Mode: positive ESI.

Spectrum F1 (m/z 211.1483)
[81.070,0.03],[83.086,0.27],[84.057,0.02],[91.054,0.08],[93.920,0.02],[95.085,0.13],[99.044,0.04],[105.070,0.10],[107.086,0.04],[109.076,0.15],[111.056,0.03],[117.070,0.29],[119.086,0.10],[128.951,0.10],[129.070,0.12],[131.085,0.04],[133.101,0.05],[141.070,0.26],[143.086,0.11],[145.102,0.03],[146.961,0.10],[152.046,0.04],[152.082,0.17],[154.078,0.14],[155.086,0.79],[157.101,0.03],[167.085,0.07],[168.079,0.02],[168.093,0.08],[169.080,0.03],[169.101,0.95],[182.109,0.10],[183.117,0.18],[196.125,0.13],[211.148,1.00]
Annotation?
Composition C16H19+; not identified further. Observed at 663 s.
Peaks:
211.148 C16H19+ precursor
196.125 C15H16+•
183.117 C14H15+ loss of C2H4
182.109 C14H14+•
169.101 C13H13+ loss of C3H6
167.085 C13H11+ loss of C3H8
155.086 C12H11+ loss of C4H8
154.078 C12H10+•
143.086 C11H11+ loss of C5H8
141.070 C11H9+ loss of C5H10
129.070 C10H9+ loss of C6H10
119.086 C9H11+ loss of C7H8
117.070 C9H9+ loss of C7H10
107.086 C8H11+
105.070 C8H9+
95.085 C7H11+
91.054 C7H7+
83.086 C6H11+

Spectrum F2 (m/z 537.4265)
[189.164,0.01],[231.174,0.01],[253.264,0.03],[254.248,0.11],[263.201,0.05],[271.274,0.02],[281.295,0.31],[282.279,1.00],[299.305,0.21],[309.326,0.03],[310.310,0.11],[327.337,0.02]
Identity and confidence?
The ion is best explained as C31H57N2O5+. Observed at 666 s.
Peaks:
310.310 C20H40NO+
299.305 C18H39N2O+
282.279 C18H36NO+
281.295 C18H37N2+
263.201 C17H27O2+
254.248 C16H32NO+

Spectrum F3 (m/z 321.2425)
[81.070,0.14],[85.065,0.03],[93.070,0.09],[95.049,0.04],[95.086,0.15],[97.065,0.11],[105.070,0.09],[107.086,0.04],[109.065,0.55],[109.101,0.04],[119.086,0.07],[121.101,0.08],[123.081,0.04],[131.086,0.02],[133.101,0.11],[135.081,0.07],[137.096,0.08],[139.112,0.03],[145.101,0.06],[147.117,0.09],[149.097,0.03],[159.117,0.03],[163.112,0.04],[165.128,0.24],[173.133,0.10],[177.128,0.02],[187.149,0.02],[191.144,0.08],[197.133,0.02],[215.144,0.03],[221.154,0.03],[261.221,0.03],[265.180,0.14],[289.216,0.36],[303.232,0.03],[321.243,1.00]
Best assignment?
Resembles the [M+H]+ spectrum of FA 18:3 methyl ester (m/z 293.2475); the precursor differs by +CO. Ion C20H33O3+, neutral C20H32O3. The link is tentative. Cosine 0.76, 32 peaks. Observed at 676 s.
Peaks:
321.243 C20H33O3+ precursor
289.216 C19H29O2+ loss of CH4O
261.221 C18H29O+ loss of C2H4O2
191.144 C13H19O+
187.149 C14H19+
177.128 C12H17O+
173.133 C13H17+
165.128 C11H17O+
163.112 C11H15O+
159.117 C12H15+
149.097 C10H13O+
147.117 C11H15+
137.096 C9H13O+
131.086 C10H11+
123.081 C8H11O+
121.101 C9H13+
119.086 C9H11+
109.101 C8H13+
109.065 C7H9O+
107.086 C8H11+
105.070 C8H9+
97.065 C6H9O+
95.086 C7H11+
95.049 C6H7O+
93.070 C7H9+
85.065 C5H9O+
81.070 C6H9+

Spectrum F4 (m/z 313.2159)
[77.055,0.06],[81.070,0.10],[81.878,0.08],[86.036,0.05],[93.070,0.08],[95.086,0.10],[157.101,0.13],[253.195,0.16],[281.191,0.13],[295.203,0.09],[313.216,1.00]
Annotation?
Composition C21H29O2+; not identified further. Observed at 682 s.
Peaks:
313.216 C21H29O2+ precursor
281.191 C20H25O+ loss of CH4O
253.195 C19H25+ loss of C2H4O2
95.086 C7H11+
93.070 C7H9+
81.070 C6H9+

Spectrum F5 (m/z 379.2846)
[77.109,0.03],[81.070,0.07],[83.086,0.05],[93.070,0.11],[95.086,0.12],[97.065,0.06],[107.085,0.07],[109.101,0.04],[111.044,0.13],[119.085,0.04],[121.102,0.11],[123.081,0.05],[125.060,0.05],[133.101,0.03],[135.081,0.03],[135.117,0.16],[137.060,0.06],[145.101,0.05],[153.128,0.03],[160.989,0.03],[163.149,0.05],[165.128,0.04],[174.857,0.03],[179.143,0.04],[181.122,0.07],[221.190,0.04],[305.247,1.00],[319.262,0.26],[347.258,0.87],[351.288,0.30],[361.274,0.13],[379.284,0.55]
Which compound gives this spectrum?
Composition C23H39O4+; not identified further. Observed at 689 s.
Peaks:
379.284 C23H39O4+ precursor
361.274 C23H37O3+ loss of H2O
351.288 C22H39O3+ loss of CO
347.258 C22H35O3+ loss of CH4O
305.247 C20H33O2+ loss of C3H6O2
221.190 C15H25O+
181.122 C11H17O2+
165.128 C11H17O+
163.149 C12H19+
137.060 C8H9O2+
135.117 C10H15+
125.060 C7H9O2+
123.081 C8H11O+
121.102 C9H13+
111.044 C6H7O2+
107.085 C8H11+
97.065 C6H9O+
95.086 C7H11+
93.070 C7H9+
83.086 C6H11+
81.070 C6H9+

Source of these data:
Source given for the study: environmental samples
Mass spectrometer: Q Exactive
Study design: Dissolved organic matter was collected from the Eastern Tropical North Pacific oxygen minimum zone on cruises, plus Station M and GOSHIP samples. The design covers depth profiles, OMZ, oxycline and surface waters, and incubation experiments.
Extract: solid phase extraction (PPL), methanol
Material: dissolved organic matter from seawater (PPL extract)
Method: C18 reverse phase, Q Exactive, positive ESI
Data set: Lab ETNP 2017 and 2018
Repository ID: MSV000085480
